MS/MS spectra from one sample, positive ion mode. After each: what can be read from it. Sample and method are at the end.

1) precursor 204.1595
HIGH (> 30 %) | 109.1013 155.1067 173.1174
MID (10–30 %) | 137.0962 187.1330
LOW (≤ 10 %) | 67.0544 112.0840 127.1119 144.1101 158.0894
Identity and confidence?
Composition C10H22NO3+; not identified further. (p = 1.00). Eluted at 16.7 min.
Fragment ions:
- m/z 67.0544 C5H7+
- m/z 109.1013 C8H13+
- m/z 127.1119 C8H15O+
- m/z 137.0962 C9H13O+
- m/z 155.1067 C9H15O2+
- m/z 173.1174 C9H17O3+
- m/z 187.1330 C10H19O3+

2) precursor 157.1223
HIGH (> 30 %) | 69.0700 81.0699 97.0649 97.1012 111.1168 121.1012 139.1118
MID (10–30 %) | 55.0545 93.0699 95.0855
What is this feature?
Likely formula C9H16O2 ([M+H]+, ion C9H17O2+). Likely class: Lactones. (p = 0.94). Eluted at 16.6 min.
Fragment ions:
- m/z 55.0545 C4H7+
- m/z 69.0700 C5H9+
- m/z 81.0699 C6H9+
- m/z 93.0699 C7H9+
- m/z 95.0855 C7H11+
- m/z 97.0649 C6H9O+
- m/z 97.1012 C7H13+
- m/z 111.1168 C8H15+
- m/z 121.1012 C9H13+
- m/z 139.1118 C9H15O+
Chance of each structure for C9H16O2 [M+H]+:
- Hept-trans-2-en-1-yl acetate, CCCCC=CCOC(C)=O: 3%
- hex-2-en-1-yl propanoate, CCCC=CCOC(=O)CC: 3%
- Delta-nonalactone, CCCCC1CCCC(=O)O1: 3%
- Allyl hexanoate, C=CCOC(=O)CCCCC: 3%
- not listed: 88%

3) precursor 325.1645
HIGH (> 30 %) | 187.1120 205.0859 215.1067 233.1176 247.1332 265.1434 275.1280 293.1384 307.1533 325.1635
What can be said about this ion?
Likely formula C17H24O6 ([M+H]+, ion C17H25O6+). (p = 0.86). Eluted at 16.6 min.
Fragment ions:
- m/z 187.1120 C13H15O+
- m/z 205.0859 C12H13O3+
- m/z 215.1067 C14H15O2+
- m/z 233.1176 C14H17O3+
- m/z 247.1332 C15H19O3+
- m/z 265.1434 C15H21O4+
- m/z 275.1280 C16H19O4+
- m/z 293.1384 C16H21O5+
- m/z 307.1533 C17H23O5+
- m/z 325.1635 C17H25O6+ (precursor)

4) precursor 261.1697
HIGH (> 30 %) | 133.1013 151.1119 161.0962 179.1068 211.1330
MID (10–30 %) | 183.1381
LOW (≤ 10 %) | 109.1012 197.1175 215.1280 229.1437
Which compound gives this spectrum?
Likely formula C13H24O5 ([M+H]+, ion C13H25O5+). (p = 1.00). Eluted at 16.6 min.
Fragment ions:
- m/z 109.1012 C8H13+
- m/z 133.1013 C10H13+
- m/z 151.1119 C10H15O+
- m/z 161.0962 C11H13O+
- m/z 179.1068 C11H15O2+
- m/z 183.1381 C11H19O2+
- m/z 197.1175 C11H17O3+
- m/z 211.1330 C12H19O3+
- m/z 215.1280 C11H19O4+
- m/z 229.1437 C12H21O4+

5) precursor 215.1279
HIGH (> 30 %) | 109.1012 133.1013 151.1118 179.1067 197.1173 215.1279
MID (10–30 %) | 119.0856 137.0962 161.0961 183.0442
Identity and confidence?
Likely formula C11H18O4 ([M+H]+, ion C11H19O4+). (p = 0.86). Eluted at 16.6 min.
Fragment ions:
- m/z 109.1012 C8H13+
- m/z 119.0856 C9H11+
- m/z 133.1013 C10H13+
- m/z 137.0962 C9H13O+
- m/z 151.1118 C10H15O+
- m/z 161.0961 C11H13O+
- m/z 179.1067 C11H15O2+
- m/z 197.1173 C11H17O3+
- m/z 215.1279 C11H19O4+ (precursor)

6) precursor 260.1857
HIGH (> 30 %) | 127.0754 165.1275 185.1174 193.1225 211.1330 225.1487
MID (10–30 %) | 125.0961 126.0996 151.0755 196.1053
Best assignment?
Likely formula C13H22O4 ([M+NH4]+, ion C13H26NO4+). (p = 0.96). Eluted at 16.6 min.
Fragment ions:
- m/z 125.0961 C8H13O+
- m/z 127.0754 C7H11O2+
- m/z 165.1275 C11H17O+
- m/z 185.1174 C10H17O3+
- m/z 193.1225 C12H17O2+
- m/z 211.1330 C12H19O3+
- m/z 225.1487 C13H21O3+

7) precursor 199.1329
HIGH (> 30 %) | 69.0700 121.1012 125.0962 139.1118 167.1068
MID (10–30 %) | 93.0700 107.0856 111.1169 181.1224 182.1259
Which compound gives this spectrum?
Composition C11H19O3+; not identified further. (p = 1.00). Eluted at 16.6 min.
Fragment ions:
- m/z 69.0700 C5H9+
- m/z 93.0700 C7H9+
- m/z 107.0856 C8H11+
- m/z 111.1169 C8H15+
- m/z 121.1012 C9H13+
- m/z 125.0962 C8H13O+
- m/z 139.1118 C9H15O+
- m/z 167.1068 C10H15O2+
- m/z 181.1224 C11H17O2+

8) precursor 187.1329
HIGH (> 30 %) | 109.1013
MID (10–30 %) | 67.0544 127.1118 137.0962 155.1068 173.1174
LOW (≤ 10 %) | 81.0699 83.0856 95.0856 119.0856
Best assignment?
Composition C10H19O3+; not identified further. (p = 1.00). Eluted at 16.7 min.
Fragment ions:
- m/z 67.0544 C5H7+
- m/z 95.0856 C7H11+
- m/z 109.1013 C8H13+
- m/z 127.1118 C8H15O+
- m/z 137.0962 C9H13O+
- m/z 155.1068 C9H15O2+
- m/z 173.1174 C9H17O3+

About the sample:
Listed for the study as a whole: Synechococcus, environmental samples
Instrument: Q Exactive HF
Preparation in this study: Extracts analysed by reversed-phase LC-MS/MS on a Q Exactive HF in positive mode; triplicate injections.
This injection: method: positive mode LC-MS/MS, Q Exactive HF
Data set: DOM Interlab-LCMS 2021 - Lab24
